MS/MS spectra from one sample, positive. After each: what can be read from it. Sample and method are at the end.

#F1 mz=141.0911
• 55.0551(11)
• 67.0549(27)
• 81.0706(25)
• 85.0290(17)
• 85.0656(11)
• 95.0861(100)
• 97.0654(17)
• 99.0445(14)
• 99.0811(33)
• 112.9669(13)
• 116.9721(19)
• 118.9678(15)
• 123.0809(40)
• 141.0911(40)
Likely formula C8H12O2 ([M+H]+, ion C8H13O2+). Eluted at 5.6 min.
Assigned peaks: 141.0911: C8H13O2+ precursor | 123.0809: C8H11O+ (H2O lost) | 99.0811: C6H11O+ (C2H2O lost) | 99.0445: C5H7O2+ (C3H6 lost) | 97.0654: C6H9O+ (C2H4O lost) | 95.0861: C7H11+ (CH2O2 lost) | 85.0656: C5H9O+ (C3H4O lost) | 85.0290: C4H5O2+ (C4H8 lost) | 81.0706: C6H9+ (C2H4O2 lost) | 67.0549: C5H7+ (C3H6O2 lost) | 55.0551: C4H7+ (C4H6O2 lost)

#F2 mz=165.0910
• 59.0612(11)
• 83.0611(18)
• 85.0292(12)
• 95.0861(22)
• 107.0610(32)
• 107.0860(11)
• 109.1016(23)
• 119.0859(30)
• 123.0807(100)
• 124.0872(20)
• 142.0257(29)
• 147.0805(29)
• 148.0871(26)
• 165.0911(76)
Ion formula C10H13O2+; adduct and structure open. Eluted at 6.8 min.
Assigned peaks: 165.0911: C10H13O2+ precursor | 147.0805: C10H11O+ (H2O lost) | 123.0807: C8H11O+ (C2H2O lost) | 119.0859: C9H11+ (CH2O2 lost) | 109.1016: C8H13+ (C2O2 lost) | 107.0860: C8H11+ (C2H2O2 lost) | 95.0861: C7H11+ (C3H2O2 lost) | 85.0292: C4H5O2+ (C6H8 lost)

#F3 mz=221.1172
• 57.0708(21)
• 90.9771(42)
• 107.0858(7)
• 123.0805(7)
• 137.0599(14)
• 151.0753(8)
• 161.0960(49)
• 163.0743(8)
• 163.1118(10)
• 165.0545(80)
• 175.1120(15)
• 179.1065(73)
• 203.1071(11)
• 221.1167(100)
Ion formula C13H17O3+; adduct and structure open. Eluted at 6.3 min.
Assigned peaks: 221.1167: C13H17O3+ precursor | 203.1071: C13H15O2+ (H2O lost) | 179.1065: C11H15O2+ (C2H2O lost) | 175.1120: C12H15O+ (CH2O2 lost) | 165.0545: C9H9O3+ (C4H8 lost) | 163.1118: C11H15O+ (C2H2O2 lost) | 161.0960: C11H13O+ (C2H4O2 lost) | 151.0753: C9H11O2+ (C4H6O lost) | 137.0599: C8H9O2+ (C5H8O lost) | 123.0805: C8H11O+ (C5H6O2 lost) | 107.0858: C8H11+ | 57.0708: C4H9+

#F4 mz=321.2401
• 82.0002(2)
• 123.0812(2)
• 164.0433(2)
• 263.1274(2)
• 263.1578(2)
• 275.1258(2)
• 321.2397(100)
Not annotated. Eluted at 5.6 min.

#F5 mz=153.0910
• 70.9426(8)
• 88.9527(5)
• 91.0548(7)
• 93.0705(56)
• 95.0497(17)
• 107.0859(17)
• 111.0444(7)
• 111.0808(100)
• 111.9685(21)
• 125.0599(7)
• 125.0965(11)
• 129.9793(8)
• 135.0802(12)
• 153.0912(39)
Ion formula C9H13O2+; adduct and structure open. Eluted at 6.4 min.
Assigned peaks: 153.0912: C9H13O2+ precursor | 135.0802: C9H11O+ (H2O lost) | 125.0965: C8H13O+ (CO lost) | 125.0599: C7H9O2+ (C2H4 lost) | 111.0808: C7H11O+ (C2H2O lost) | 111.0444: C6H7O2+ (C3H6 lost) | 107.0859: C8H11+ (CH2O2 lost) | 95.0497: C6H7O+ (C3H6O lost) | 93.0705: C7H9+ (C2H4O2 lost) | 91.0548: C7H7+ (C2H6O2 lost)

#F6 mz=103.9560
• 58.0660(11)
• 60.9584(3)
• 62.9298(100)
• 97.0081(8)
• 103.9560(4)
Not annotated. Eluted at 6.9 min.

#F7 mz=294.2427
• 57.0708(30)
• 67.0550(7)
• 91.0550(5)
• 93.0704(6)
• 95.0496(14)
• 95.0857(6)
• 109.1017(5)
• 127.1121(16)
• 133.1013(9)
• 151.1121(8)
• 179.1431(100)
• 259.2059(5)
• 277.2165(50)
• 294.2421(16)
Ion formula C18H32NO2+; adduct and structure open. Eluted at 5.5 min.
Assigned peaks: 294.2421: C18H32NO2+ precursor | 277.2165: C18H29O2+ (NH3 lost) | 259.2059: C18H27O+ (H2O + NH3 lost) | 179.1431: C12H19O+ | 151.1121: C10H15O+ | 133.1013: C10H13+ | 127.1121: C8H15O+ | 109.1017: C8H13+ | 95.0857: C7H11+ | 95.0496: C6H7O+ | 93.0704: C7H9+ | 91.0550: C7H7+ | 67.0550: C5H7+ | 57.0708: C4H9+

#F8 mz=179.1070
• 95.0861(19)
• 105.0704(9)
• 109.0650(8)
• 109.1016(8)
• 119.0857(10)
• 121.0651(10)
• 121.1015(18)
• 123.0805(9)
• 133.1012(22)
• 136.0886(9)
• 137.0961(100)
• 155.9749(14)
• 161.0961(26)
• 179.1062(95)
Ion formula C11H15O2+; adduct and structure open. Eluted at 5.8 min.
Assigned peaks: 179.1062: C11H15O2+ precursor | 161.0961: C11H13O+ (H2O lost) | 137.0961: C9H13O+ (C2H2O lost) | 133.1012: C10H13+ (CH2O2 lost) | 123.0805: C8H11O+ (C3H4O lost) | 121.1015: C9H13+ (C2H2O2 lost) | 121.0651: C8H9O+ (C3H6O lost) | 119.0857: C9H11+ (C2H4O2 lost) | 109.1016: C8H13+ (C3H2O2 lost) | 109.0650: C7H9O+ (C4H6O lost) | 105.0704: C8H9+ (C3H6O2 lost) | 95.0861: C7H11+ (C4H4O2 lost)

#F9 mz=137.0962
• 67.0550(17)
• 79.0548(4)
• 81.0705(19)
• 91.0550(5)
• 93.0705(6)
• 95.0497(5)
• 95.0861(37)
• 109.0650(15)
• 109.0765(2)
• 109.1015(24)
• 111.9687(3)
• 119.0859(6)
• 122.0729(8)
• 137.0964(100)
Ion formula C9H13O+; adduct and structure open. Eluted at 5.2 min.
Assigned peaks: 137.0964: C9H13O+ precursor | 122.0729: C8H10O+• | 119.0859: C9H11+ (H2O lost) | 109.1015: C8H13+ (CO lost) | 109.0650: C7H9O+ (C2H4 lost) | 95.0861: C7H11+ (C2H2O lost) | 95.0497: C6H7O+ (C3H6 lost) | 93.0705: C7H9+ (C2H4O lost) | 91.0550: C7H7+ (C2H6O lost) | 81.0705: C6H9+ (C3H4O lost) | 79.0548: C6H7+ (C3H6O lost) | 67.0550: C5H7+ (C4H6O lost)

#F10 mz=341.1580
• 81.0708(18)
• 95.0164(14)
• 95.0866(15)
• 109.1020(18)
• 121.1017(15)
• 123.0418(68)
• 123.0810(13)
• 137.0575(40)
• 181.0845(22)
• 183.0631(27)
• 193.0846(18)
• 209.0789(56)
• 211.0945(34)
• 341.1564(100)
Likely formula C15H26O7 ([M+Na]+, ion C15H26NaO7+). Eluted at 5.7 min.
Assigned peaks: 341.1564: C15H26NaO7+ precursor | 211.0945: C9H16NaO4+ | 209.0789: C9H14NaO4+ | 193.0846: C9H14NaO3+ | 183.0631: C7H12NaO4+ | 181.0845: C8H14NaO3+ | 137.0575: C6H10NaO2+ | 123.0810: C8H11O+ | 123.0418: C5H8NaO2+ | 121.1017: C9H13+ | 109.1020: C8H13+ | 95.0866: C7H11+ | 81.0708: C6H9+

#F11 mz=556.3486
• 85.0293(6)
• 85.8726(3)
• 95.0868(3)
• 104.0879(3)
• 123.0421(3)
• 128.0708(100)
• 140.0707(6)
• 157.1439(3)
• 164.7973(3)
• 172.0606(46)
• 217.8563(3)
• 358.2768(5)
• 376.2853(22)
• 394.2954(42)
Likely formula C29H49NO9 ([M+H]+, ion C29H50NO9+). Eluted at 6.1 min.
Assigned peaks: 394.2954: C23H40NO4+ | 376.2853: C23H38NO3+ | 358.2768: C23H36NO2+ | 172.0606: C7H10NO4+ | 140.0707: C7H10NO2+ | 128.0708: C6H10NO2+ | 85.0293: C4H5O2+

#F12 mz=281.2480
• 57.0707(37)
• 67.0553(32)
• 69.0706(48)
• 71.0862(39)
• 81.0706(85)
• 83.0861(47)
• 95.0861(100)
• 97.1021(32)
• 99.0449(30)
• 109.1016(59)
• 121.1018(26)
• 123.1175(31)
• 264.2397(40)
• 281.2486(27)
Ion formula C18H33O2+; adduct and structure open. Eluted at 5.3 min.
Assigned peaks: 281.2486: C18H33O2+ precursor | 123.1175: C9H15+ | 121.1018: C9H13+ | 109.1016: C8H13+ | 99.0449: C5H7O2+ | 97.1021: C7H13+ | 95.0861: C7H11+ | 83.0861: C6H11+ | 81.0706: C6H9+ | 71.0862: C5H11+ | 69.0706: C5H9+ | 67.0553: C5H7+ | 57.0707: C4H9+

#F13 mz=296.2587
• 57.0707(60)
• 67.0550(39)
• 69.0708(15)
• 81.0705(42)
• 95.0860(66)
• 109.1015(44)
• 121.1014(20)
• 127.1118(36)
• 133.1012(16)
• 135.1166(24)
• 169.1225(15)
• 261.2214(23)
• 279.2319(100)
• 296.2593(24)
Ion formula C18H34NO2+; adduct and structure open. Eluted at 6.2 min.
Assigned peaks: 296.2593: C18H34NO2+ precursor | 279.2319: C18H31O2+ (NH3 lost) | 261.2214: C18H29O+ (H2O + NH3 lost) | 169.1225: C10H17O2+ | 135.1166: C10H15+ | 133.1012: C10H13+ | 127.1118: C8H15O+ | 121.1014: C9H13+ | 109.1015: C8H13+ | 95.0860: C7H11+ | 81.0705: C6H9+ | 69.0708: C5H9+ | 67.0550: C5H7+ | 57.0707: C4H9+

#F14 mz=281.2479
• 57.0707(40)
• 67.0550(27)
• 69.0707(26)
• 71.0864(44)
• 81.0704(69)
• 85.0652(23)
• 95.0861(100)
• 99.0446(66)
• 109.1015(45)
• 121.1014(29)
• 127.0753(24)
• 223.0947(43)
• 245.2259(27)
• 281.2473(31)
Ion formula C18H33O2+; adduct and structure open. Eluted at 5.8 min.
Assigned peaks: 281.2473: C18H33O2+ precursor | 127.0753: C7H11O2+ | 121.1014: C9H13+ | 109.1015: C8H13+ | 99.0446: C5H7O2+ | 95.0861: C7H11+ | 85.0652: C5H9O+ | 81.0704: C6H9+ | 71.0864: C5H11+ | 69.0707: C5H9+ | 67.0550: C5H7+ | 57.0707: C4H9+

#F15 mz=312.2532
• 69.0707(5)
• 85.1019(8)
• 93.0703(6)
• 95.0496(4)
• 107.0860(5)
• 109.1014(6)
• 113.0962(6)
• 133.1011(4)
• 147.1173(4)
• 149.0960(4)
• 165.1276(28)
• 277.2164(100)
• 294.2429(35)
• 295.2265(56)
Ion formula C18H34NO3+; adduct and structure open. Eluted at 5.4 min.
Assigned peaks: 294.2429: C18H32NO2+ (H2O lost) | 277.2164: C18H29O2+ (H2O + NH3 lost) | 165.1276: C11H17O+ | 149.0960: C10H13O+ | 113.0962: C7H13O+ | 109.1014: C8H13+ | 107.0860: C8H11+ | 93.0703: C7H9+ | 85.1019: C6H13+ | 69.0707: C5H9+

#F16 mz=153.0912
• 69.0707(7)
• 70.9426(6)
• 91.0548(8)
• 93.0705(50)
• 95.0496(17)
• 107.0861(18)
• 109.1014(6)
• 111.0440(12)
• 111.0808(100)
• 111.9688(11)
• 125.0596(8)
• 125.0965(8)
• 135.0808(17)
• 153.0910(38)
Ion formula C9H13O2+; adduct and structure open. Eluted at 7.3 min.
Assigned peaks: 153.0910: C9H13O2+ precursor | 135.0808: C9H11O+ (H2O lost) | 125.0965: C8H13O+ (CO lost) | 125.0596: C7H9O2+ (C2H4 lost) | 111.0808: C7H11O+ (C2H2O lost) | 111.0440: C6H7O2+ (C3H6 lost) | 109.1014: C8H13+ (CO2 lost) | 107.0861: C8H11+ (CH2O2 lost) | 95.0496: C6H7O+ (C3H6O lost) | 93.0705: C7H9+ (C2H4O2 lost) | 91.0548: C7H7+ (C2H6O2 lost) | 69.0707: C5H9+ (C4H4O2 lost)

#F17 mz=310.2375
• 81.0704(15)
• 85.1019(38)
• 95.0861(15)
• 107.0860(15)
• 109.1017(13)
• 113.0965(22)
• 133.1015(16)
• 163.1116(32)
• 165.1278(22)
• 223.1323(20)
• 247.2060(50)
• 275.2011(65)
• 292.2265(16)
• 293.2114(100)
Ion formula C18H32NO3+; adduct and structure open. Eluted at 5.6 min.
Assigned peaks: 293.2114: C18H29O3+ (NH3 lost) | 275.2011: C18H27O2+ (H2O + NH3 lost) | 247.2060: C17H27O+ (CH5NO2 lost) | 165.1278: C11H17O+ | 163.1116: C11H15O+ | 133.1015: C10H13+ | 113.0965: C7H13O+ | 109.1017: C8H13+ | 107.0860: C8H11+ | 95.0861: C7H11+ | 85.1019: C6H13+ | 81.0704: C6H9+

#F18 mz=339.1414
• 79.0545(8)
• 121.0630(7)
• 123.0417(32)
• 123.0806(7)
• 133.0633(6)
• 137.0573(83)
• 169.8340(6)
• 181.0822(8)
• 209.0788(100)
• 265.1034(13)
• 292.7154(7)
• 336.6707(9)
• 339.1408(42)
Likely formula C15H24O7 ([M+Na]+, ion C15H24NaO7+). Eluted at 5.8 min.
Assigned peaks: 339.1408: C15H24NaO7+ precursor | 209.0788: C9H14NaO4+ | 137.0573: C6H10NaO2+ | 133.0633: C7H10NaO+ | 123.0806: C8H11O+ | 123.0417: C5H8NaO2+ | 121.0630: C6H10NaO+ | 79.0545: C6H7+

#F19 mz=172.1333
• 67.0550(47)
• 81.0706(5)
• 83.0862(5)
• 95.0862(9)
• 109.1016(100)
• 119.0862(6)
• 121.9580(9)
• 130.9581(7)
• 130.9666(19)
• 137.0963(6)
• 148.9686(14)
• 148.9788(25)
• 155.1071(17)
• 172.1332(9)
Ion formula C9H18NO2+; adduct and structure open. Eluted at 7.1 min.
Assigned peaks: 172.1332: C9H18NO2+ precursor | 155.1071: C9H15O2+ (NH3 lost) | 137.0963: C9H13O+ (H2O + NH3 lost) | 119.0862: C9H11+ (2 H2O + NH3 lost) | 109.1016: C8H13+ (CH5NO2 lost) | 95.0862: C7H11+ (C2H7NO2 lost) | 83.0862: C6H11+ (C3H7NO2 lost) | 81.0706: C6H9+ (C3H9NO2 lost) | 67.0550: C5H7+

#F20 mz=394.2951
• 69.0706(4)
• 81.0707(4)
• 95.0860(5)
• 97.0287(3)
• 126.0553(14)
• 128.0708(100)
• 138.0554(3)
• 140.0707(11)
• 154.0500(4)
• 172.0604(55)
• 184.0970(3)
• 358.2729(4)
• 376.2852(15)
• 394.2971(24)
Ion formula C23H40NO4+; adduct and structure open. Eluted at 6.3 min.
Assigned peaks: 394.2971: C23H40NO4+ precursor | 376.2852: C23H38NO3+ (H2O lost) | 172.0604: C7H10NO4+ | 154.0500: C7H8NO3+ | 140.0707: C7H10NO2+ | 128.0708: C6H10NO2+ | 126.0553: C6H8NO2+ | 95.0860: C7H11+ | 81.0707: C6H9+ | 69.0706: C5H9+

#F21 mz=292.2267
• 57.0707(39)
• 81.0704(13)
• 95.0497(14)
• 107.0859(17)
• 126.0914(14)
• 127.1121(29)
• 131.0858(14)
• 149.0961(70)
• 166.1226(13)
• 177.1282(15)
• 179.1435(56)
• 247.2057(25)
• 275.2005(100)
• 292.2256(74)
No confident match or formula. Eluted at 5.7 min.

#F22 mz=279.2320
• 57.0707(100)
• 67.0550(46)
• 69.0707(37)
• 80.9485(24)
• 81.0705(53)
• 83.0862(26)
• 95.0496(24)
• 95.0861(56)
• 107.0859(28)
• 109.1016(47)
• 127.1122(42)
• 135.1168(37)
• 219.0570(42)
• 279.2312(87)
Ion formula C18H31O2+; adduct and structure open. Class: Fatty Acyls. Eluted at 5.9 min.
Assigned peaks: 279.2312: C18H31O2+ precursor | 135.1168: C10H15+ | 127.1122: C8H15O+ | 109.1016: C8H13+ | 107.0859: C8H11+ | 95.0861: C7H11+ | 95.0496: C6H7O+ | 83.0862: C6H11+ | 81.0705: C6H9+ | 69.0707: C5H9+ | 67.0550: C5H7+ | 57.0707: C4H9+

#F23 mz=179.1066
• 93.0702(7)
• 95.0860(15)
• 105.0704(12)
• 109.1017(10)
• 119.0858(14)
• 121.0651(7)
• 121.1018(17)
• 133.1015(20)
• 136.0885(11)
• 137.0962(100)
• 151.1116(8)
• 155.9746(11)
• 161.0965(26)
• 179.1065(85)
Ion formula C11H15O2+; adduct and structure open. Class: Organooxygen compounds. Eluted at 6.4 min.
Assigned peaks: 179.1065: C11H15O2+ precursor | 161.0965: C11H13O+ (H2O lost) | 151.1116: C10H15O+ (CO lost) | 137.0962: C9H13O+ (C2H2O lost) | 136.0885: C9H12O+• | 133.1015: C10H13+ (CH2O2 lost) | 121.1018: C9H13+ (C2H2O2 lost) | 121.0651: C8H9O+ (C3H6O lost) | 119.0858: C9H11+ (C2H4O2 lost) | 109.1017: C8H13+ (C3H2O2 lost) | 105.0704: C8H9+ (C3H6O2 lost) | 95.0860: C7H11+ (C4H4O2 lost) | 93.0702: C7H9+ (C4H6O2 lost)

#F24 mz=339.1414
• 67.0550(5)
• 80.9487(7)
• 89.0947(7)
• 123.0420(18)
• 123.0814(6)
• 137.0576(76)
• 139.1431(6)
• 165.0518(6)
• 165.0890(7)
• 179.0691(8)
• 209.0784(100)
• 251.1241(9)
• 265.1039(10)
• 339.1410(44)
Likely formula C15H24O7 ([M+Na]+, ion C15H24NaO7+). Eluted at 5.4 min.
Assigned peaks: 339.1410: C15H24NaO7+ precursor | 209.0784: C9H14NaO4+ | 179.0691: C8H12NaO3+ | 165.0890: C8H14NaO2+ | 137.0576: C6H10NaO2+ | 123.0814: C8H11O+ | 123.0420: C5H8NaO2+ | 67.0550: C5H7+

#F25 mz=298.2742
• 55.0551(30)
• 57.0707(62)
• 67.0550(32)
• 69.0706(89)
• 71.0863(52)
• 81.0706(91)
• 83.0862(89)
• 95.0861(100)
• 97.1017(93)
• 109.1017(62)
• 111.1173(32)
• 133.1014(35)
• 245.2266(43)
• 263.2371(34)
Ion formula C18H36NO2+; adduct and structure open. Eluted at 5.3 min.
Assigned peaks: 263.2371: C18H31O+ (H2O + NH3 lost) | 245.2266: C18H29+ (2 H2O + NH3 lost) | 133.1014: C10H13+ | 111.1173: C8H15+ | 109.1017: C8H13+ | 97.1017: C7H13+ | 95.0861: C7H11+ | 83.0862: C6H11+ | 81.0706: C6H9+ | 71.0863: C5H11+ | 69.0706: C5H9+ | 67.0550: C5H7+ | 57.0707: C4H9+ | 55.0551: C4H7+

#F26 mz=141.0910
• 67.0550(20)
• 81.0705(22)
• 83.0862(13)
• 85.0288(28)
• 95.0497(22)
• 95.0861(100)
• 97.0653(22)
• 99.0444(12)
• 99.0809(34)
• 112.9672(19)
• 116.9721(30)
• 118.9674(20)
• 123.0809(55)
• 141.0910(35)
Ion formula C8H13O2+; adduct and structure open. Eluted at 6.4 min.
Assigned peaks: 141.0910: C8H13O2+ precursor | 123.0809: C8H11O+ (H2O lost) | 99.0809: C6H11O+ (C2H2O lost) | 99.0444: C5H7O2+ (C3H6 lost) | 97.0653: C6H9O+ (C2H4O lost) | 95.0861: C7H11+ (CH2O2 lost) | 95.0497: C6H7O+ (C2H6O lost) | 85.0288: C4H5O2+ (C4H8 lost) | 83.0862: C6H11+ (C2H2O2 lost) | 81.0705: C6H9+ (C2H4O2 lost) | 67.0550: C5H7+ (C3H6O2 lost)

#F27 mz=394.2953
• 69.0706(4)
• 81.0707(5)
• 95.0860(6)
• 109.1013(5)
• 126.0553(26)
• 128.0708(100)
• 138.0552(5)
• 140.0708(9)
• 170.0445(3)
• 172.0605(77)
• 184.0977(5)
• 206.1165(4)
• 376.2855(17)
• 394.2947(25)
Ion formula C23H40NO4+; adduct and structure open. Eluted at 6.0 min.
Assigned peaks: 394.2947: C23H40NO4+ precursor | 376.2855: C23H38NO3+ (H2O lost) | 184.0977: C9H14NO3+ | 172.0605: C7H10NO4+ | 140.0708: C7H10NO2+ | 138.0552: C7H8NO2+ | 128.0708: C6H10NO2+ | 126.0553: C6H8NO2+ | 109.1013: C8H13+ | 95.0860: C7H11+ | 81.0707: C6H9+ | 69.0706: C5H9+

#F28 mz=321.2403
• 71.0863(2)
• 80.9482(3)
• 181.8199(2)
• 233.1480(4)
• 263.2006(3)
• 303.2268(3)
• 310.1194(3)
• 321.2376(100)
Unknown. Eluted at 5.9 min.

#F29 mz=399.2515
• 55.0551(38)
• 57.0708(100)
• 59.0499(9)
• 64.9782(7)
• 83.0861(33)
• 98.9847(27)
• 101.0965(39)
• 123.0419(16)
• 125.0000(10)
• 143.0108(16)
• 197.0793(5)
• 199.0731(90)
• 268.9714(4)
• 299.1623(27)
Best structure, with high confidence: Tri(butoxyethyl)phosphate, CCCCOCCOP(=O)(OCCOCCCC)OCCOCCCC (C18H39O7P, [M+H]+). Eluted at 6.5 min.
Assigned peaks: 299.1623: C12H28O6P+ from *OP(=O)(OCCOCCCC)OCCOCCCC | 199.0731: C6H16O5P+ | 143.0108: C2H8O5P+ | 125.0000: C2H6O4P+ | 101.0965: C6H13O+ from *CCOCCCC | 98.9847: H4O4P+ | 83.0861: C6H11+ | 59.0499: C3H7O+ | 57.0708: C4H9+ from *CCCC | 55.0551: C4H7+
Candidates for C18H39O7P [M+H]+, with the chance of each: Tri(butoxyethyl)phosphate, CCCCOCCOP(=O)(OCCOCCCC)OCCOCCCC: 0.97 | not listed: 0.03

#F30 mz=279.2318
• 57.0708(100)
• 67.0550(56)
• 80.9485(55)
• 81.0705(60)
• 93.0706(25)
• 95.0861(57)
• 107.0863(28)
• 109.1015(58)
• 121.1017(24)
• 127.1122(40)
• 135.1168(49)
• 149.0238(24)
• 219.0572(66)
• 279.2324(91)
Ion formula C18H31O2+; adduct and structure open. Eluted at 5.4 min.
Assigned peaks: 279.2324: C18H31O2+ precursor | 135.1168: C10H15+ | 127.1122: C8H15O+ | 121.1017: C9H13+ | 109.1015: C8H13+ | 107.0863: C8H11+ | 95.0861: C7H11+ | 93.0706: C7H9+ | 81.0705: C6H9+ | 67.0550: C5H7+ | 57.0708: C4H9+

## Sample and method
Instrument: Q Exactive
Run details: dose: 10 ug/ml
Dataset: samples run for paper
Repository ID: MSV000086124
